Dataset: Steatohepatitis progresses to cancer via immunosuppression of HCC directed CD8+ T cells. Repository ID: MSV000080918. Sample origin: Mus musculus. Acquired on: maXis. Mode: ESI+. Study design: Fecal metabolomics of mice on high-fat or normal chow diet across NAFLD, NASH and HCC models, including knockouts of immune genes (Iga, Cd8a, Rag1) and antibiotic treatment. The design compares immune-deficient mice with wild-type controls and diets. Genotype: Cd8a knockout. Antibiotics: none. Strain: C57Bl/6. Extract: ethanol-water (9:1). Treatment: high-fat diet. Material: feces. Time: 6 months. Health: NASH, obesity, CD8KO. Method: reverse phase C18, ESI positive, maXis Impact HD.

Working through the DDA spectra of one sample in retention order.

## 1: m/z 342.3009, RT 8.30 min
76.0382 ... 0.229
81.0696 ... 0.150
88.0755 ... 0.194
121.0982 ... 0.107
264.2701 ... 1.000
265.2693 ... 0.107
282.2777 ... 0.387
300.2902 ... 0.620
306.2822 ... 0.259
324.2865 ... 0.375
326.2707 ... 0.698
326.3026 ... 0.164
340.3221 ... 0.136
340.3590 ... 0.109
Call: Ion C20H40NO3+, likely [M+H]+ of C20H39NO3; structure open. Confidence 0.92.
Peak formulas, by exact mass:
- m/z 326.2707 C19H36NO3+ (loss of CH4)
- m/z 300.2902 C18H38NO2+ (loss of C2H2O)
- m/z 282.2777 C18H36NO+ (loss of C2H4O2)
- m/z 264.2701 C18H34N+ (loss of C2H6O3)
- m/z 88.0755 C4H10NO+
- m/z 81.0696 C6H9+

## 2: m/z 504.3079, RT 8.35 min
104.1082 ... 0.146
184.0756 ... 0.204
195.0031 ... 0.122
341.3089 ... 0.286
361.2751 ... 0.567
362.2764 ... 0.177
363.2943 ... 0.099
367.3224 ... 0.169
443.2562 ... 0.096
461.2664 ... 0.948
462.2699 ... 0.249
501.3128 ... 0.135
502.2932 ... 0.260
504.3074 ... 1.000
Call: Composition C23H48NNaO7P+; not identified further. Class: Glycerophospholipids. Confidence 0.98.
Peak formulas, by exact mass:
- m/z 504.3074 C23H48NNaO7P+ precursor
- m/z 461.2664 C21H43NaO7P+ (loss of C2H5N)
- m/z 443.2562 C21H41NaO6P+ (loss of C2H7NO)
- m/z 195.0031 C3H9NaO6P+
- m/z 184.0756 C12H10NO+
- m/z 104.1082 C5H14NO+

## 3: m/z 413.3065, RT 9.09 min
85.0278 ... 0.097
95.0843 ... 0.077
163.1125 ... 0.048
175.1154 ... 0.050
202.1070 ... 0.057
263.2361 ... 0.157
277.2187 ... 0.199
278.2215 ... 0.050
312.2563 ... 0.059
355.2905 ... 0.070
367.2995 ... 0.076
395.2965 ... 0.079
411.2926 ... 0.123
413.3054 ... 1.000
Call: Composition C27H41O3+; not identified further. Confidence 0.99.
Peak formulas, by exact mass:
- m/z 413.3054 C27H41O3+ precursor
- m/z 395.2965 C27H39O2+ (loss of H2O)
- m/z 367.2995 C26H39O+ (loss of CH2O2)
- m/z 277.2187 C18H29O2+ (loss of C9H12O)
- m/z 263.2361 C18H31O+ (loss of C9H10O2)
- m/z 163.1125 C11H15O+
- m/z 85.0278 C4H5O2+
Chance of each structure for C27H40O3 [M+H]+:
- Calcipotriol, C=C1C(=CC=C2CCCC3(C)C2CCC3C(C)C=CC(O)C2CC2)CC(O)CC1O, p=0.33
- CC(CCC1OC1(C)C)C1CCC2C3C4OC4C4=CC(=O)CCC4(C)C3CCC12C, p=0.05
- CC(CCCC(C)C1CCC2C3CC=C4C=C(O)C=CC4(C)C3CCC12C)C(=O)O, p=0.05
- C=C1C(=CC=C2CCCC3(C)C2CCC3C(C)C=C=CC(C)(C)O)CC(O)CC1O, p=0.04
- something else, p=0.53

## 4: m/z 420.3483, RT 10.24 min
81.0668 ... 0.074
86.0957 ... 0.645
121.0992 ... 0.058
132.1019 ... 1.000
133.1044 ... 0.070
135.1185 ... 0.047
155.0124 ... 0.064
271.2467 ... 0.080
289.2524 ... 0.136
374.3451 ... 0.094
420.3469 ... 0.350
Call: Ion C26H46NO3+, likely [M+H]+ of C26H45NO3; structure open. Class: Carboxylic acids and derivatives. Confidence 0.87.
Peak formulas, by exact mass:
- m/z 420.3469 C26H46NO3+ precursor
- m/z 374.3451 C25H44NO+ (loss of CH2O2)
- m/z 289.2524 C20H33O+ (loss of C6H13NO2)
- m/z 132.1019 C6H14NO2+
- m/z 86.0957 C5H12N+

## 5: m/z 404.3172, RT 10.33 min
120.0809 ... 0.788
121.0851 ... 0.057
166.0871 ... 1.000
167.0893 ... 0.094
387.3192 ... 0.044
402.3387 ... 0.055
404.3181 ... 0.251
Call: Tentative: Phe-C16:0 (C25H41NO3, [M+H]+), CCCCCCCCCCCCCCCC(=O)NC(Cc1ccccc1)C(=O)O, or a close isomer. The isomer FA 16:0 amide of phenylalanine fits about as well.
Peak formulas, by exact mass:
- m/z 404.3181 C25H42NO3+ precursor
- m/z 166.0871 C9H12NO2+
- m/z 120.0809 C8H10N+

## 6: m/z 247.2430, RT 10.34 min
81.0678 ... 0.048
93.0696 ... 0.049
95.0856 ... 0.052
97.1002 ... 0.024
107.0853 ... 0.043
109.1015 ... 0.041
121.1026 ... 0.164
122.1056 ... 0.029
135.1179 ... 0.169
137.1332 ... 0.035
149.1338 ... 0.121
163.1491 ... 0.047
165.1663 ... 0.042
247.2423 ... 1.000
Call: Composition C18H31+; not identified further. Confidence 1.00.
Peak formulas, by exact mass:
- m/z 247.2423 C18H31+ precursor
- m/z 163.1491 C12H19+ (loss of C6H12)
- m/z 149.1338 C11H17+ (loss of C7H14)
- m/z 137.1332 C10H17+ (loss of C8H14)
- m/z 135.1179 C10H15+ (loss of C8H16)
- m/z 121.1026 C9H13+ (loss of C9H18)
- m/z 109.1015 C8H13+ (loss of C10H18)
- m/z 107.0853 C8H11+ (loss of C10H20)
- m/z 95.0856 C7H11+ (loss of C11H20)
- m/z 93.0696 C7H9+ (loss of C11H22)

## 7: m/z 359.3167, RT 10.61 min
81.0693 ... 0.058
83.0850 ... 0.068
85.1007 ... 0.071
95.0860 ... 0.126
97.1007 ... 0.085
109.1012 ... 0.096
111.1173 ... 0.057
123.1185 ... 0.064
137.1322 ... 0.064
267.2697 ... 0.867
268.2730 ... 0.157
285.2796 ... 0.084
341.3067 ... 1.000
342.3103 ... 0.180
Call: [M+H]+ of C21H42O4. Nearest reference: MG 18:0; the fit is partial.
Peak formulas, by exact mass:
- m/z 341.3067 C21H41O3+ (loss of H2O)
- m/z 285.2796 C18H37O2+ (loss of C3H6O2)
- m/z 267.2697 C18H35O+ (loss of C3H8O3)
- m/z 137.1322 C10H17+
- m/z 111.1173 C8H15+
- m/z 109.1012 C8H13+
- m/z 97.1007 C7H13+
- m/z 95.0860 C7H11+
- m/z 85.1007 C6H13+
- m/z 83.0850 C6H11+
- m/z 81.0693 C6H9+

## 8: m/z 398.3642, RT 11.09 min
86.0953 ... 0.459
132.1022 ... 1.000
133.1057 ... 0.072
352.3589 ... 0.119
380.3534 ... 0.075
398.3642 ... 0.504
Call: C24H47NO3, [M+H]+, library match (level 2). SMILES CCCCCCCCCCCCCCCCCC(=O)NC(CC(C)C)C(=O)O The spectrum does not place double bonds or branches.
Peak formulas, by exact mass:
- m/z 398.3642 C24H48NO3+ precursor
- m/z 132.1022 C6H14NO2+

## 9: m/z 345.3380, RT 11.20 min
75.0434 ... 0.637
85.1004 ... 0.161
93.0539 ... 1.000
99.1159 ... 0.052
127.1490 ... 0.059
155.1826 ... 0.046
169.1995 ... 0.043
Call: [M+H]+ of MG O-18:0, C21H44O3. Confidence 0.94.
Peak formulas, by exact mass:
- m/z 127.1490 C9H19+
- m/z 99.1159 C7H15+
- m/z 93.0539 C3H9O3+
- m/z 85.1004 C6H13+
- m/z 75.0434 C3H7O2+

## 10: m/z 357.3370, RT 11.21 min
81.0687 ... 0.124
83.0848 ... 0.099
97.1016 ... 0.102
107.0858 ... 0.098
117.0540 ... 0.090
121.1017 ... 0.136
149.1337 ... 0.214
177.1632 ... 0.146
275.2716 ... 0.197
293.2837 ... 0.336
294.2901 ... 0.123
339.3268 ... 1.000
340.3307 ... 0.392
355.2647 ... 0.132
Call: Ion C22H45O3+, likely [M+H]+ of C22H44O3; structure open. Confidence 0.99.
Peak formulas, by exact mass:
- m/z 339.3268 C22H43O2+ (loss of H2O)
- m/z 293.2837 C20H37O+ (loss of C2H8O2)
- m/z 177.1632 C13H21+ (loss of C9H24O3)
- m/z 149.1337 C11H17+
- m/z 121.1017 C9H13+
- m/z 117.0540 C5H9O3+
- m/z 107.0858 C8H11+
- m/z 97.1016 C7H13+
- m/z 83.0848 C6H11+
Chance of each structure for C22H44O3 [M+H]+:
- ethyl 3-hydroxy-10,17-dimethyloctadecanoate, CCOC(=O)CC(O)CCCCCCC(C)CCCCCCC(C)C, p=0.21
- ethyl 12-hydroxyicosanoate, CCCCCCCCC(O)CCCCCCCCCCC(=O)OCC, p=0.06
- ethyl 3-hydroxyicosanoate, CCCCCCCCCCCCCCCCCC(O)CC(=O)OCC, p=0.06
- 9-hydroxydocosanoic acid, CCCCCCCCCCCCCC(O)CCCCCCCC(=O)O, p=0.03
- CCOC(=O)CCCCCCCCCCCCCCCCCCCO (in silico), p=0.03
- something else, p=0.61

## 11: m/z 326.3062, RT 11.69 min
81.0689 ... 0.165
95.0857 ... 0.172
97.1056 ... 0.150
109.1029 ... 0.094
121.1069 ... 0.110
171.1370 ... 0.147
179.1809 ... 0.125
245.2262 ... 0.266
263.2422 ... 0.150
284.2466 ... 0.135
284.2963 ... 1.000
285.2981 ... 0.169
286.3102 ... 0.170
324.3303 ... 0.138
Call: Composition C20H40NO2+; not identified further. Confidence 1.00.
Peak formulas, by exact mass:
- m/z 284.2963 C18H38NO+ (loss of C2H2O)
- m/z 245.2262 C18H29+ (loss of C2H11NO2)
- m/z 179.1809 C13H23+ (loss of C7H17NO2)
- m/z 95.0857 C7H11+
- m/z 81.0689 C6H9+

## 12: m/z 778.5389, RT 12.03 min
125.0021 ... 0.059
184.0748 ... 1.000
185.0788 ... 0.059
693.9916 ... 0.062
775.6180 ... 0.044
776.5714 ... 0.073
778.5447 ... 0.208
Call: phosphatidylcholine; PC 36:6; C44H76NO8P; [M+H]+.

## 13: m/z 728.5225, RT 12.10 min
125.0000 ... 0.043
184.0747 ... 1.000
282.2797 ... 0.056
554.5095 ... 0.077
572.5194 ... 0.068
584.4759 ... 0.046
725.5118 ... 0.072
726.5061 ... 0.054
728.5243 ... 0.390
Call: phosphatidylcholine; PC 32:3; C40H74NO8P; [M+H]+. Sum composition; the individual chains are not resolved.
Peak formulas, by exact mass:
- m/z 728.5243 C40H75NO8P+ precursor
- m/z 572.5194 C34H71NO3P+ (loss of C6H4O5)
- m/z 282.2797 C18H36NO+
- m/z 184.0747 C5H15NO4P+
- m/z 125.0000 C2H6O4P+

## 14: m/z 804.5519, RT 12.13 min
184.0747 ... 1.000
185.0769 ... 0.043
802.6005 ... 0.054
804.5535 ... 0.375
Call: [M+H]+ of PC 38:7, C46H78NO8P (rule-based lipid annotation).

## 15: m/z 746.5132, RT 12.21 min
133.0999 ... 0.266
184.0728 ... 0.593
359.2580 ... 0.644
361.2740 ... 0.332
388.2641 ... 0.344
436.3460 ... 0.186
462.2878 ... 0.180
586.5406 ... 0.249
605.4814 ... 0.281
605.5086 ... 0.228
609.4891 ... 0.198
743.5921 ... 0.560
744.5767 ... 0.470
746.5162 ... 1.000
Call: Tentative composition C43H73NO7P+. Class: Glycerophospholipids. Confidence 0.58.
Peak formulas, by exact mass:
- m/z 746.5162 C43H73NO7P+ precursor
- m/z 605.5086 C38H70O3P+ (loss of C5H3NO4)
- m/z 436.3460 C26H46NO4+
- m/z 361.2740 C23H37O3+
- m/z 359.2580 C23H35O3+
- m/z 184.0728 C5H15NO4P+

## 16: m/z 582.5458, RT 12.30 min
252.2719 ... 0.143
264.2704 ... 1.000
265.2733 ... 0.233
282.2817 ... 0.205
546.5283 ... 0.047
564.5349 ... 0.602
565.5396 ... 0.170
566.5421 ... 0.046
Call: Ion C36H72NO4+, likely [M+H]+ of C36H71NO4; structure open. Confidence 1.00.
Peak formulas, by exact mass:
- m/z 564.5349 C36H70NO3+ (loss of H2O)
- m/z 546.5283 C36H68NO2+ (loss of 2 H2O)
- m/z 282.2817 C18H36NO+
- m/z 264.2704 C18H34N+

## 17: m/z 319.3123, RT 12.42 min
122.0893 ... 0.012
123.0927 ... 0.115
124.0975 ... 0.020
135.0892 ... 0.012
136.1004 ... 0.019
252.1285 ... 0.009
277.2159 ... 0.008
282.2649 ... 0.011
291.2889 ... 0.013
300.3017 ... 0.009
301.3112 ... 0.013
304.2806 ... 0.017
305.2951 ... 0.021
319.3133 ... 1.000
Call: Composition C21H39N2+; not identified further. Confidence 0.90.
Peak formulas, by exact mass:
- m/z 319.3133 C21H39N2+ precursor
- m/z 305.2951 C20H37N2+ (loss of CH2)
- m/z 136.1004 C8H12N2+•
- m/z 123.0927 C7H11N2+ (loss of C14H28)

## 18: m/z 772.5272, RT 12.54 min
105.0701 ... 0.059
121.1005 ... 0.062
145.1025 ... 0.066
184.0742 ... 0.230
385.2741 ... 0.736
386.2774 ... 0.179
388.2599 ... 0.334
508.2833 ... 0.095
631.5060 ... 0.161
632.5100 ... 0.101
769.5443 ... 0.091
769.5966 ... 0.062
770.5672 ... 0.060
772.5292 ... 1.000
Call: Composition C45H75NO7P+; not identified further. Confidence 0.97.
Peak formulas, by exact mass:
- m/z 772.5292 C45H75NO7P+ precursor
- m/z 508.2833 C27H43NO6P+
- m/z 388.2599 C20H39NO4P+
- m/z 184.0742 C5H15NO4P+
- m/z 145.1025 C11H13+
- m/z 121.1005 C9H13+
- m/z 105.0701 C8H9+

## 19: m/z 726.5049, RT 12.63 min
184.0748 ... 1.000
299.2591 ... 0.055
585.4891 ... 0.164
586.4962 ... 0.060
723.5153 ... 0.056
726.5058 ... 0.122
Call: Composition C40H73NO8P+; not identified further. Class: Glycerophospholipids. Confidence 0.99.
Peak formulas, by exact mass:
- m/z 726.5058 C40H73NO8P+ precursor
- m/z 586.4962 C34H69NO4P+ (loss of C6H4O4)
- m/z 585.4891 C38H65O4+ (loss of C2H8NO4P)
- m/z 299.2591 C18H35O3+

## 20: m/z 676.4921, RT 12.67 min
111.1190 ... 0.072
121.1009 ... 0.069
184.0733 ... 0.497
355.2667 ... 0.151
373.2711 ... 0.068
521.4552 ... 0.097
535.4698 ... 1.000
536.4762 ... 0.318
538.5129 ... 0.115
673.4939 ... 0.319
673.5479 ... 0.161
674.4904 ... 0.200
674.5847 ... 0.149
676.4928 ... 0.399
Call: Composition C36H71NO8P+; not identified further. Confidence 0.99.
Peak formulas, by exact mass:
- m/z 535.4698 C34H63O4+ (loss of C2H8NO4P)
- m/z 521.4552 C33H61O4+ (loss of C3H10NO4P)
- m/z 184.0733 C5H15NO4P+
- m/z 121.1009 C9H13+

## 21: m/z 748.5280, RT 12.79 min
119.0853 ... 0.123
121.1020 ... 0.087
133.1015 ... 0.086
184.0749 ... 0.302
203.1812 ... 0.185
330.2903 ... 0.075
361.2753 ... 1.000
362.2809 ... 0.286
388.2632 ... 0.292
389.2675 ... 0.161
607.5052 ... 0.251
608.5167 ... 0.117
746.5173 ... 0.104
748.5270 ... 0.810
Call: Composition C43H75NO7P+; not identified further. Confidence 1.00.
Peak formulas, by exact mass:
- m/z 748.5270 C43H75NO7P+ precursor
- m/z 608.5167 C37H71NO3P+ (loss of C6H4O4)
- m/z 389.2675 C24H37O4+
- m/z 361.2753 C23H37O3+
- m/z 203.1812 C15H23+
- m/z 133.1015 C10H13+
- m/z 121.1020 C9H13+
- m/z 119.0853 C9H11+

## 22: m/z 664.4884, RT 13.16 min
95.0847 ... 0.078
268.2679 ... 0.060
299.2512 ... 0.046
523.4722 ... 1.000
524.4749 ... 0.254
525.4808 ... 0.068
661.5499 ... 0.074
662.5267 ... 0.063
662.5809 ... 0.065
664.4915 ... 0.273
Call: Composition C35H71NO8P+; not identified further. Confidence 1.00.
Peak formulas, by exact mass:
- m/z 664.4915 C35H71NO8P+ precursor
- m/z 523.4722 C33H63O4+ (loss of C2H8NO4P)
- m/z 95.0847 C7H11+

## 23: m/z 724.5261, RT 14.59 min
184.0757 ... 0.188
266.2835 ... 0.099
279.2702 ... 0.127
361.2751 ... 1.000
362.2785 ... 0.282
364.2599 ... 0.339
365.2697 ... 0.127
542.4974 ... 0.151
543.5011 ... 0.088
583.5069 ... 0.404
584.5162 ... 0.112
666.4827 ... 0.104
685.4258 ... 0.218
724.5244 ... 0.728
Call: Composition C41H75NO7P+; not identified further. Class: Glycerophospholipids. Confidence 0.99.
Peak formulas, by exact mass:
- m/z 724.5244 C41H75NO7P+ precursor
- m/z 666.4827 C38H69NO6P+ (loss of C3H6O)
- m/z 584.5162 C35H71NO3P+ (loss of C6H4O4)
- m/z 583.5069 C39H67O3+ (loss of C2H8NO4P)
- m/z 542.4974 C36H64NO2+ (loss of C5H11O5P)
- m/z 365.2697 C22H37O4+
- m/z 364.2599 C18H39NO4P+
- m/z 361.2751 C23H37O3+
- m/z 279.2702 C19H35O+
- m/z 266.2835 C18H36N+
- m/z 184.0757 C12H10NO+
